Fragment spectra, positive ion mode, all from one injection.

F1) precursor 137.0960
strong (>30%): 67.0550 [C5H7+ (loss of C4H6O)] 122.0364 94.0417 [C6H6O+•] 137.0961 [C9H13O+ (precursor)] 81.0705 [C6H9+ (loss of C3H4O)] 109.1015 [C8H13+ (loss of CO)] 91.0547 [C7H7+ (loss of C2H6O)] 122.0727 [C8H10O+•] 95.0860 [C7H11+ (loss of C2H2O)]
medium (5-30%): 79.0548 [C6H7+ (loss of C3H6O)] 95.0497 [C6H7O+ (loss of C3H6)] 109.0651 [C7H9O+ (loss of C2H4)] 97.0638 55.0550 [C4H7+ (loss of C5H6O)]
Interpretation: C9H13O+; most likely C9H12O as [M+H]+. No structure assigned. Energy setting: 27.5.
Structure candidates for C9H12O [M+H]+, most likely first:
  0.40 Mesitol, Cc1cc(C)c(O)c(C)c1
  0.20 2,4,4-trimethylcyclohexa-2,5-dien-1-one, CC1=CC(C)(C)C=CC1=O
  0.06 2,3,6-Trimethylphenol, Cc1ccc(C)c(O)c1C
  0.05 3,4,5-trimethylphenol, Cc1cc(O)cc(C)c1C
  0.04 2,3,5-trimethylphenol, Cc1cc(C)c(C)c(O)c1
  0.25 other

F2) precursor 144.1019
strong (>30%): 70.0659 [C4H8N+ (loss of C3H6O2)] 57.0344 [C3H5O+ (loss of C4H9NO)] 99.0445 [C5H7O2+ (loss of C2H7N)] 85.0290 [C4H5O2+ (loss of C3H9N)]
medium (5-30%): 117.0701 139.0181 121.9663 71.0499 [C4H7O+ (loss of C3H7NO)] 59.0612 98.0604 [C5H8NO+ (loss of C2H6O)] 84.0815 [C5H10N+ (loss of C2H4O2)] 115.0546 138.9896 84.0450 [C4H6NO+ (loss of C3H8O)]
Interpretation: Ion formula C7H14NO2+; adduct and structure open. Energy setting: 27.5.

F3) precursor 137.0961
strong (>30%): 67.0550 [C5H7+ (loss of C4H6O)] 122.0365 137.0961 [C9H13O+ (precursor)] 94.0418 [C6H6O+•] 109.1015 [C8H13+ (loss of CO)] 81.0705 [C6H9+ (loss of C3H4O)] 122.0727 [C8H10O+•] 91.0548 [C7H7+ (loss of C2H6O)] 95.0860 [C7H11+ (loss of C2H2O)]
medium (5-30%): 95.0498 [C6H7O+ (loss of C3H6)] 79.0549 [C6H7+ (loss of C3H6O)] 109.0652 [C7H9O+ (loss of C2H4)] 55.0551 [C4H7+ (loss of C5H6O)] 93.0705 [C7H9+ (loss of C2H4O)]
Interpretation: C9H13O+; most likely C9H12O as [M+H]+. No structure assigned. Energy setting: 27.5.
Structure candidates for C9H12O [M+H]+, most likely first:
  0.40 Mesitol, Cc1cc(C)c(O)c(C)c1
  0.20 2,4,4-trimethylcyclohexa-2,5-dien-1-one, CC1=CC(C)(C)C=CC1=O
  0.06 2,3,6-Trimethylphenol, Cc1ccc(C)c(O)c1C
  0.05 3,4,5-trimethylphenol, Cc1cc(O)cc(C)c1C
  0.04 2,3,5-trimethylphenol, Cc1cc(C)c(C)c(O)c1
  0.25 other

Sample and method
Study organism: Vachellia farnesiana
Instrument: Q Exactive
Data set: Reference metabolome of Vachellia farnesiana, several tissues, redundant spectra removed
